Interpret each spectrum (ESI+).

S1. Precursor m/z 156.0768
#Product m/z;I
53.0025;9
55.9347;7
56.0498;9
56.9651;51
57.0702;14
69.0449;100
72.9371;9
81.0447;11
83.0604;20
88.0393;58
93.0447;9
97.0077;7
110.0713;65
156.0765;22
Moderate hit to 3-(1-Pyrazolyl)-alanine, NC(Cn1cccn1)C(=O)O; C6H9N3O2 as [M+H]+. The formula is firmer than the structure. Class: Organic acids and derivatives / Carboxylic acids and derivatives. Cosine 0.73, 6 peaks. Observed at 90 s.
Peak formulas, by exact mass: 156.0765 C6H10N3O2+ precursor; 110.0713 C5H8N3+ loss of CH2O2; 88.0393 C3H6NO2+ loss of C3H4N2; 83.0604 C4H7N2+ loss of C2H3NO2; 81.0447 C4H5N2+ loss of C2H5NO2; 69.0449 C3H5N2+ loss of C3H5NO2

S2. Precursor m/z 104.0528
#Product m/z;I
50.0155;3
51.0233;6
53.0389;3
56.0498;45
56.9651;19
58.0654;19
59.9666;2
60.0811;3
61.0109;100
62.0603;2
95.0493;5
Composition C4H10NS+; not identified further. May be an in-source fragment. Observed at 91 s.
Peak formulas, by exact mass: 61.0109 C2H5S+ loss of C2H5N; 58.0654 C3H8N+ loss of CH2S; 56.0498 C3H6N+ loss of CH4S; 51.0233 C4H3+ loss of H7NS

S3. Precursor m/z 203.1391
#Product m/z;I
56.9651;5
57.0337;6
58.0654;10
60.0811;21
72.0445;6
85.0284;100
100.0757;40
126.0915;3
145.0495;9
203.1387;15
Composition C9H19N2O3+; not identified further. Observed at 96 s.
Peak formulas, by exact mass: 203.1387 C9H19N2O3+ precursor; 100.0757 C5H10NO+; 85.0284 C4H5O2+; 72.0445 C3H6NO+; 60.0811 C3H10N+; 58.0654 C3H8N+; 57.0337 C3H5O+

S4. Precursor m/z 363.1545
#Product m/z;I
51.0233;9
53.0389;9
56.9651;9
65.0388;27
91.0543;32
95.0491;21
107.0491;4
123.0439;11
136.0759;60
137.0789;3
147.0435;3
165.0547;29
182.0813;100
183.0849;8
Composition C18H23N2O6+; not identified further. Likely class: Carboxylic acids and derivatives. Observed at 117 s.
Peak formulas, by exact mass: 182.0813 C9H12NO3+; 165.0547 C9H9O3+; 136.0759 C8H10NO+; 123.0439 C7H7O2+; 107.0491 C7H7O+; 95.0491 C6H7O+; 91.0543 C7H7+; 65.0388 C5H5+; 53.0389 C4H5+; 51.0233 C4H3+

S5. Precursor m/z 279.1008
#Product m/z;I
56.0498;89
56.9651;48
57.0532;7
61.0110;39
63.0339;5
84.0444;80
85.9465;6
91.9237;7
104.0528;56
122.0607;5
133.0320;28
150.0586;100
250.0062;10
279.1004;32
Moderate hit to gamma-Glutamylmethionine, CSCCC(NC(=O)CCC(N)C(=O)O)C(=O)O; C10H18N2O5S as [M+H]+. The formula is firmer than the structure. Class: Organic acids and derivatives > Carboxylic acids and derivatives. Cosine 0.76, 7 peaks. Observed at 170 s.
Peak formulas, by exact mass: 279.1004 C10H19N2O5S+ precursor; 150.0586 C5H12NO2S+; 133.0320 C5H9O2S+; 122.0607 C7H8NO+; 104.0528 C4H10NS+; 84.0444 C4H6NO+; 61.0110 C2H5S+; 56.0498 C3H6N+

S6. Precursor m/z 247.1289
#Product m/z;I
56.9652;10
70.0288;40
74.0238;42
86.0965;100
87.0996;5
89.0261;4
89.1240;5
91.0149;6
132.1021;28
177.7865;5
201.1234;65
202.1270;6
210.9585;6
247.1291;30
Ion C10H19N2O5+, likely [M+H]+ of C10H18N2O5; structure open. Observed at 240 s.
Peak formulas, by exact mass: 247.1291 C10H19N2O5+ precursor; 201.1234 C9H17N2O3+ loss of CH2O2; 132.1021 C6H14NO2+; 86.0965 C5H12N+; 74.0238 C2H4NO2+; 70.0288 C3H4NO+
Ranked candidates for C10H18N2O5 [M+H]+: beta-Aspartylleucine, CC(C)CC(NC(=O)CC(N)C(=O)O)C(=O)O: 0.43; Asp-Ile, CCC(C)C(NC(=O)C(N)CC(=O)O)C(=O)O: 0.03; something else: 0.54

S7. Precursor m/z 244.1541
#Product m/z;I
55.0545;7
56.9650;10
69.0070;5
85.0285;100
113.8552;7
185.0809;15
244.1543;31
Composition C12H22NO4+; not identified further. Likely class: Fatty Acyls. Observed at 292 s.
Peak formulas, by exact mass: 244.1543 C12H22NO4+ precursor; 185.0809 C9H13O4+ loss of C3H9N; 85.0285 C4H5O2+; 55.0545 C4H7+

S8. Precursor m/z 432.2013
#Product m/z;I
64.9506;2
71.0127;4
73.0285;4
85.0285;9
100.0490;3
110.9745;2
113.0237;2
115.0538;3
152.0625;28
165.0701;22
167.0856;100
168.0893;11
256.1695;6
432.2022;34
Neutral formula C23H29NO7 ([M+H]+); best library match Diphenhydramine N-glucuronide, SMILES C[N+](C)(CCOC(c1ccccc1)c1ccccc1)C1OC(C(=O)[O-])C(O)C(O)C1O. (Organooxygen compounds). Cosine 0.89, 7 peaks. Observed at 443 s.
Peak formulas, by exact mass: 432.2022 C23H30NO7+ precursor; 167.0856 C13H11+ (*C(c1ccccc1)c1ccccc1); 165.0701 C13H9+; 152.0625 C12H8+•; 113.0237 C5H5O3+; 85.0285 C4H5O2+; 73.0285 C3H5O2+; 71.0127 C3H3O2+

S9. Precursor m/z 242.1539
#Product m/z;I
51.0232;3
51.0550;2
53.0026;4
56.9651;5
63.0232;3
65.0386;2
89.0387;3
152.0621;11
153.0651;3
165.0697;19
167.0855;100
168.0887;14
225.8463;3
Composition C16H20NO+; not identified further. Likely class: Benzene and substituted derivatives. Observed at 482 s.
Peak formulas, by exact mass: 167.0855 C13H11+ loss of C3H9NO; 165.0697 C13H9+ loss of C3H11NO; 152.0621 C12H8+•

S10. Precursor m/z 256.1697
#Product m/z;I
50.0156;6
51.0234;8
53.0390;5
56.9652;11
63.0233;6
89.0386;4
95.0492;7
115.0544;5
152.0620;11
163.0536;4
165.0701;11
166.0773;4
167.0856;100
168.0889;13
Composition C17H22NO+; not identified further. Likely class: Benzene and substituted derivatives. Observed at 492 s.
Peak formulas, by exact mass: 167.0856 C13H11+ loss of C4H11NO; 152.0620 C12H8+•; 115.0544 C9H7+; 95.0492 C6H7O+; 63.0233 C5H3+; 53.0390 C4H5+; 51.0234 C4H3+

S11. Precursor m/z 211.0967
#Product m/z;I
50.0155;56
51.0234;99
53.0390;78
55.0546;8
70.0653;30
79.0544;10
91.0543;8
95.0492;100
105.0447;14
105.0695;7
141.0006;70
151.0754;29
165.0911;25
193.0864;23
Ion C11H15O4+; neutral C11H14O4, RDBE 5; structure open. Observed at 496 s.
Peak formulas, by exact mass: 193.0864 C11H13O3+ loss of H2O; 165.0911 C10H13O2+ loss of CH2O2; 151.0754 C9H11O2+ loss of C2H4O2; 105.0695 C8H9+; 95.0492 C6H7O+; 91.0543 C7H7+; 79.0544 C6H7+; 55.0546 C4H7+; 53.0390 C4H5+; 51.0234 C4H3+; 50.0155 C4H2+•

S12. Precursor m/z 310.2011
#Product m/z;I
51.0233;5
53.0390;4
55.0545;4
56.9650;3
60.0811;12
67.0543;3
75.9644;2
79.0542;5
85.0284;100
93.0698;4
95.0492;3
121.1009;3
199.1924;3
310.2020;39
Composition C17H28NO4+; not identified further. Likely class: Fatty Acyls. Observed at 498 s.
Peak formulas, by exact mass: 310.2020 C17H28NO4+ precursor; 85.0284 C4H5O2+; 79.0542 C6H7+; 60.0811 C3H10N+; 53.0390 C4H5+; 51.0233 C4H3+

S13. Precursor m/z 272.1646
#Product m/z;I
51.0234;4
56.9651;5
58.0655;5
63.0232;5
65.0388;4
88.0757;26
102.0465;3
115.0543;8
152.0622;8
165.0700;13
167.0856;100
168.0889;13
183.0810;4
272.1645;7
Tentative: Diphenhydramine-N-oxide (C17H21NO2, [M+H]+), C[N+](C)([O-])CCOC(c1ccccc1)c1ccccc1, or a close isomer. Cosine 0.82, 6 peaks. Observed at 512 s.
Peak formulas, by exact mass: 272.1645 C17H22NO2+ precursor; 167.0856 C13H11+; 88.0757 C4H10NO+; 58.0655 C3H8N+

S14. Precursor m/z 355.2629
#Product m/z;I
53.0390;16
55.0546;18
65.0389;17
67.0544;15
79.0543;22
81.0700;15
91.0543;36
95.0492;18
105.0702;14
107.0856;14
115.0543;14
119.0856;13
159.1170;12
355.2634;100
Composition C24H35O2+; not identified further. Likely class: Steroids and steroid derivatives. Observed at 594 s.
Peak formulas, by exact mass: 355.2634 C24H35O2+ precursor; 159.1170 C12H15+; 119.0856 C9H11+; 115.0543 C9H7+; 107.0856 C8H11+; 105.0702 C8H9+; 95.0492 C6H7O+; 91.0543 C7H7+; 81.0700 C6H9+; 79.0543 C6H7+; 67.0544 C5H7+; 65.0389 C5H5+; 55.0546 C4H7+; 53.0390 C4H5+

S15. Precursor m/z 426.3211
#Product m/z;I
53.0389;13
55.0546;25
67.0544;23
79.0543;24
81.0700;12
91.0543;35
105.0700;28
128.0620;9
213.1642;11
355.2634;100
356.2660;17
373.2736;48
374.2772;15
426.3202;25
cholic acid, CC(CCC(=O)O)C1CCC2C3C(O)CC4CC(O)CCC4(C)C3CC(O)C12C or a close isomer (C24H40O5, [M+NH4]+). Likely class: Steroids and steroid derivatives. Observed at 595 s.
Peak formulas, by exact mass: 426.3202 C24H44NO5+ precursor; 373.2736 C24H37O3+ loss of 2 H2O + NH3; 355.2634 C24H35O2+ loss of H9NO3; 213.1642 C16H21+; 105.0700 C8H9+; 91.0543 C7H7+; 81.0700 C6H9+; 79.0543 C6H7+; 67.0544 C5H7+; 55.0546 C4H7+; 53.0389 C4H5+
Ranked candidates for C24H40O5 [M+NH4]+: cholic acid, CC(CCC(=O)O)C1CCC2C3C(O)CC4CC(O)CCC4(C)C3CC(O)C12C: 0.48; CC(CCC(=O)O)C1C(O)CC2C3C(O)CC4CCCCC4(C)C3CC(O)C21C: 0.08; avicholic acid, CC(CCC(=O)O)C1C(O)CC2C3C(O)CC4CC(O)CCC4(C)C3CCC21C: 0.06; 1,3,12-Trihydroxycholan-24-oic acid, CC(CCC(=O)O)C1CCC2C3CCC4CC(O)CC(O)C4(C)C3CC(O)C12C: 0.05; 3a,7a,14a-(OH)3-5b-cholanic acid, CC(CCC(=O)O)C1CCC2(O)C3C(O)CC4CC(O)CCC4(C)C3CCC12C: 0.04; something else: 0.29

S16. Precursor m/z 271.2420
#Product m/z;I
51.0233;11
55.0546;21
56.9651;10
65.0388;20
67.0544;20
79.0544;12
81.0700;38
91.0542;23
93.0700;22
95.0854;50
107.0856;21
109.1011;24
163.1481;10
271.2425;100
Composition C20H31+; not identified further. Observed at 620 s.
Peak formulas, by exact mass: 271.2425 C20H31+ precursor; 163.1481 C12H19+; 109.1011 C8H13+; 107.0856 C8H11+; 95.0854 C7H11+; 93.0700 C7H9+; 91.0542 C7H7+; 81.0700 C6H9+; 79.0544 C6H7+; 67.0544 C5H7+; 65.0388 C5H5+; 55.0546 C4H7+; 51.0233 C4H3+

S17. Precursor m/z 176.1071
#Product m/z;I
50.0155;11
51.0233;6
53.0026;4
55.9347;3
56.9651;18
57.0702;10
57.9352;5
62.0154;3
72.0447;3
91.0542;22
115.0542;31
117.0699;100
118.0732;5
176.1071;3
Composition C11H14NO+; not identified further. Observed at 672 s.
Peak formulas, by exact mass: 176.1071 C11H14NO+ precursor; 117.0699 C9H9+ loss of C2H5NO; 115.0542 C9H7+ loss of C2H7NO; 91.0542 C7H7+ loss of C4H7NO; 57.0702 C4H9+; 51.0233 C4H3+; 50.0155 C4H2+•

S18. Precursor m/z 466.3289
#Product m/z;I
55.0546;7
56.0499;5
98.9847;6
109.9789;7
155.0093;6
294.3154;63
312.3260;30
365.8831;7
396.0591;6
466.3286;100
Ion C23H49NO6P+, likely [M+H]+ of C23H48NO6P; structure open. Likely class: Glycerophospholipids. Observed at 679 s.
Peak formulas, by exact mass: 466.3286 C23H49NO6P+ precursor; 312.3260 C20H42NO+; 294.3154 C20H40N+; 98.9847 H4O4P+; 56.0499 C3H6N+; 55.0546 C4H7+
Ranked candidates for C23H48NO6P [M+H]+: CCCCCCCCC=CCCCCCCCCNCCOP(=O)(O)OCC(O)CO (in silico): 0.09; something else: 0.91

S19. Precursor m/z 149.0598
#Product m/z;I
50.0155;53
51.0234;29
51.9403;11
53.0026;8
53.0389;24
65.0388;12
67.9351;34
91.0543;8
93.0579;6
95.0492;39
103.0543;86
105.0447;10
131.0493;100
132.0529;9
Ion C9H9O2+, likely [M+H]+ of C9H8O2; structure open. Observed at 681 s.
Peak formulas, by exact mass: 131.0493 C9H7O+ loss of H2O; 103.0543 C8H7+ loss of CH2O2; 95.0492 C6H7O+ loss of C3H2O; 91.0543 C7H7+ loss of C2H2O2; 65.0388 C5H5+ loss of C4H4O2; 53.0389 C4H5+ loss of C5H4O2; 53.0026 C3HO+ loss of C6H8O; 51.0234 C4H3+ loss of C5H6O2; 50.0155 C4H2+•
Ranked candidates for C9H8O2 [M+H]+: Cinnamic acid, O=C(O)C=Cc1ccccc1: 0.16; something else: 0.84

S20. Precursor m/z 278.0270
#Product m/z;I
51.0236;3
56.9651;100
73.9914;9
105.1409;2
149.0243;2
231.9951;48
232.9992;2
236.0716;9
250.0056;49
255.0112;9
Unassigned. Observed at 688 s.

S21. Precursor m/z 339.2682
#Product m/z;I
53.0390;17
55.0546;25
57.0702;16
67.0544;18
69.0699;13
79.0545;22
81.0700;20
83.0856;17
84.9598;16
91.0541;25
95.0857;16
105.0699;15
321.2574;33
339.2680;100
Ion formula probably C24H35O+. Observed at 693 s.
Peak formulas, by exact mass: 339.2680 C24H35O+ precursor; 321.2574 C24H33+ loss of H2O; 105.0699 C8H9+; 95.0857 C7H11+; 91.0541 C7H7+; 83.0856 C6H11+; 81.0700 C6H9+; 79.0545 C6H7+; 69.0699 C5H9+; 67.0544 C5H7+; 57.0702 C4H9+; 55.0546 C4H7+; 53.0390 C4H5+

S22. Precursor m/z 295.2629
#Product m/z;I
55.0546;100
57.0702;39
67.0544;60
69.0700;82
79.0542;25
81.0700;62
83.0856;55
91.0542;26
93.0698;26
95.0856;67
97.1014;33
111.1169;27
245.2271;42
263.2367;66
Composition C19H35O2+; not identified further. Likely class: Fatty Acyls. Observed at 728 s.
Peak formulas, by exact mass: 263.2367 C18H31O+ loss of CH4O; 245.2271 C18H29+ loss of CH6O2; 111.1169 C8H15+; 97.1014 C7H13+; 95.0856 C7H11+; 93.0698 C7H9+; 91.0542 C7H7+; 83.0856 C6H11+; 81.0700 C6H9+; 79.0542 C6H7+; 69.0700 C5H9+; 67.0544 C5H7+; 57.0702 C4H9+; 55.0546 C4H7+

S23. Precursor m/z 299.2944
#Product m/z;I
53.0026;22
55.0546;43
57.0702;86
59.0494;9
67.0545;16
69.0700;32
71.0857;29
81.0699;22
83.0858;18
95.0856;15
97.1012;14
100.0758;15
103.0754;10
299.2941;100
Ion C19H39O2+, likely [M+H]+ of C19H38O2; structure open. Likely class: Fatty Acyls. Observed at 853 s.
Peak formulas, by exact mass: 299.2941 C19H39O2+ precursor; 103.0754 C5H11O2+; 97.1012 C7H13+; 95.0856 C7H11+; 83.0858 C6H11+; 81.0699 C6H9+; 71.0857 C5H11+; 69.0700 C5H9+; 67.0545 C5H7+; 59.0494 C3H7O+; 57.0702 C4H9+; 55.0546 C4H7+

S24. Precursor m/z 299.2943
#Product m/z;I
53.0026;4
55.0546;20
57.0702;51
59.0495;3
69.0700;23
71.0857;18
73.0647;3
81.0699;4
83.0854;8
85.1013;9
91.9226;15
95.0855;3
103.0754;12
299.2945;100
Composition C19H39O2+; not identified further. Likely class: Fatty Acyls. Observed at 876 s.
Peak formulas, by exact mass: 299.2945 C19H39O2+ precursor; 103.0754 C5H11O2+; 95.0855 C7H11+; 85.1013 C6H13+; 83.0854 C6H11+; 81.0699 C6H9+; 73.0647 C4H9O+; 71.0857 C5H11+; 69.0700 C5H9+; 59.0495 C3H7O+; 57.0702 C4H9+; 55.0546 C4H7+

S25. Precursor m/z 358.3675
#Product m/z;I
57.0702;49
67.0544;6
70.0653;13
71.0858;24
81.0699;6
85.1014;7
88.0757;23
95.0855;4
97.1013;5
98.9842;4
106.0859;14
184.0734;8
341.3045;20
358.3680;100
Composition C22H48NO2+; not identified further. Observed at 894 s.
Peak formulas, by exact mass: 358.3680 C22H48NO2+ precursor; 97.1013 C7H13+; 95.0855 C7H11+; 85.1014 C6H13+; 81.0699 C6H9+; 71.0858 C5H11+; 67.0544 C5H7+; 57.0702 C4H9+

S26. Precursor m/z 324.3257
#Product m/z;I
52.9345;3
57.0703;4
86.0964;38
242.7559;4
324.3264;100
Composition C21H42NO+; not identified further. Observed at 908 s.
Peak formulas, by exact mass: 324.3264 C21H42NO+ precursor; 86.0964 C5H12N+; 57.0703 C4H9+

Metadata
Species: Homo sapiens
Acquired on: Q Exactive
This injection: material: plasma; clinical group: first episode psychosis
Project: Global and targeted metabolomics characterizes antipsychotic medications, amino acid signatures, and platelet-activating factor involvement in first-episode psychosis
